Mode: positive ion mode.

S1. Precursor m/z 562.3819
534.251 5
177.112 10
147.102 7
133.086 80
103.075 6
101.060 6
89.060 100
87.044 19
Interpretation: Ion C25H56NO12+, likely [M+NH4]+ of C25H52O12; structure open. tR 2.9 min.
Chance of each structure for C25H52O12 [M+NH4]+: 6% CC(C)OCCOCCOCCOCCOCCOCCOCCOCCOCCOCCOCCO; 5% CCOCCOCCOCCOCCOCCOCCOCCOCCOCCOCCOCCOC; 4% CC(COCCOCCOCCOCCOCCO)OCC(C)OCC(C)OCCOCCOCCO (in silico); 85% something else
Assigned peaks: 177.112 = C8H17O4+; 147.102 = C7H15O3+; 133.086 = C6H13O3+; 103.075 = C5H11O2+; 101.060 = C5H9O2+; 89.060 = C4H9O2+; 87.044 = C4H7O2+

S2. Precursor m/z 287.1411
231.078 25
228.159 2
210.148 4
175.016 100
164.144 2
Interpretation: Ion C14H24O4P+, likely [M+H]+ of C14H23O4P; structure open. tR 3.9 min.
Chance of each structure for C14H23O4P [M+H]+: 30% (2,4-ditert-butylphenyl) dihydrogen phosphate, CC(C)(C)c1ccc(OP(=O)(O)O)c(C(C)(C)C)c1; 20% (3,5-ditert-butylphenyl) dihydrogen phosphate, CC(C)(C)c1cc(OP(=O)(O)O)cc(C(C)(C)C)c1; 50% something else
Assigned peaks: 231.078 = C10H16O4P+ (loss of C4H8); 175.016 = C6H8O4P+

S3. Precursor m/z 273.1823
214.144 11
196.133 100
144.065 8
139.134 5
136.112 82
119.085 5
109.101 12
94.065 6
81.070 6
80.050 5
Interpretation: Ion C13H25N2O4+, likely [M+NH4]+ of C13H21NO4; structure open. tR 3.9 min.
Assigned peaks: 214.144 = C11H20NO3+ (loss of C2H5NO); 196.133 = C11H18NO2+ (loss of C2H7NO2); 144.065 = C6H10NO3+; 136.112 = C9H14N+; 119.085 = C9H11+; 109.101 = C8H13+; 94.065 = C6H8N+; 81.070 = C6H9+; 80.050 = C5H6N+

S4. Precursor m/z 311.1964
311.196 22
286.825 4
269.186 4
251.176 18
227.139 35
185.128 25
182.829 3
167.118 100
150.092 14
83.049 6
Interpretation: C16H27N2O4+ fits the precursor and fragments; [M+H]+ of C16H26N2O4. Structure not assigned. tR 4.0 min.
Assigned peaks: 311.196 = C16H27N2O4+ (precursor); 269.186 = C14H25N2O3+ (loss of C2H2O); 251.176 = C14H23N2O2+ (loss of C2H4O2); 227.139 = C11H19N2O3+ (loss of C5H8O); 185.128 = C9H17N2O2+; 167.118 = C9H15N2O+; 150.092 = C9H12NO+; 83.049 = C5H7O+

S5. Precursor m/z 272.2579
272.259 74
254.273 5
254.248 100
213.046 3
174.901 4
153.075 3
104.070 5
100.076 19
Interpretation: Ion C16H34NO2+, likely [M+H]+ of C16H33NO2; structure open. tR 4.5 min.
Chance of each structure for C16H33NO2 [M+H]+: 11% CCCCCCCCCCCCN1CCOC(O)C1 (in silico); 89% something else
Assigned peaks: 272.259 = C16H34NO2+ (precursor); 254.248 = C16H32NO+ (loss of H2O); 104.070 = C4H10NO2+; 100.076 = C5H10NO+

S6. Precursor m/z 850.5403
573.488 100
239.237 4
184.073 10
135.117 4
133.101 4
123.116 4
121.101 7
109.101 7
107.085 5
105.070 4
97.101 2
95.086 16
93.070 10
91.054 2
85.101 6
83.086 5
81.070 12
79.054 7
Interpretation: Level 3: PI 34:3 | C43H77O13P | [M+NH4]+. Sum composition; the individual chains are not resolved. tR 5.3 min.
Assigned peaks: 573.488 = C37H65O4+; 135.117 = C10H15+; 121.101 = C9H13+; 109.101 = C8H13+; 107.085 = C8H11+; 95.086 = C7H11+; 93.070 = C7H9+; 85.101 = C6H13+; 83.086 = C6H11+; 81.070 = C6H9+; 79.054 = C6H7+

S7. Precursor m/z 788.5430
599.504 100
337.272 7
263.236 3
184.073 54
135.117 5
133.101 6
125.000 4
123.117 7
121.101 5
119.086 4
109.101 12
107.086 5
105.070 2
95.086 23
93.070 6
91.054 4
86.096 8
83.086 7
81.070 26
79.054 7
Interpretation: The ion is C42H79NO10P+. Class: Glycerophospholipids. tR 5.3 min.
Assigned peaks: 599.504 = C39H67O4+; 184.073 = C5H15NO4P+; 135.117 = C10H15+; 133.101 = C10H13+; 123.117 = C9H15+; 121.101 = C9H13+; 109.101 = C8H13+; 107.086 = C8H11+; 95.086 = C7H11+; 93.070 = C7H9+; 83.086 = C6H11+; 81.070 = C6H9+; 79.054 = C6H7+

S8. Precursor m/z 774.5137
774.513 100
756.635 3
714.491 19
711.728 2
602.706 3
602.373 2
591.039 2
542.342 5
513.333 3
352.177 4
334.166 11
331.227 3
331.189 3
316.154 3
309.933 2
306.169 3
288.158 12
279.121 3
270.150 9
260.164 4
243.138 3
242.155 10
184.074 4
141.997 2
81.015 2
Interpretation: No confident match or formula. tR 6.0 min.

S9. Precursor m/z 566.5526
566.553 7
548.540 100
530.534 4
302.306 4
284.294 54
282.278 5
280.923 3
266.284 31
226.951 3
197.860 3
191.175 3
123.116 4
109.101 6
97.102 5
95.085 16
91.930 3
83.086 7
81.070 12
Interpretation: The ion is C36H72NO3+. tR 6.2 min.
Assigned peaks: 566.553 = C36H72NO3+ (precursor); 548.540 = C36H70NO2+ (loss of H2O); 284.294 = C18H38NO+; 282.278 = C18H36NO+; 266.284 = C18H36N+; 109.101 = C8H13+; 97.102 = C7H13+; 95.085 = C7H11+; 83.086 = C6H11+; 81.070 = C6H9+

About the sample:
Mass spectrometer: Q-Exactive
Study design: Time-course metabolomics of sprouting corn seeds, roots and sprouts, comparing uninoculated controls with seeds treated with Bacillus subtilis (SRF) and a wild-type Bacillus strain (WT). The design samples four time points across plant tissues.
Run details: run type: blank
Project: Corn Time Laps II
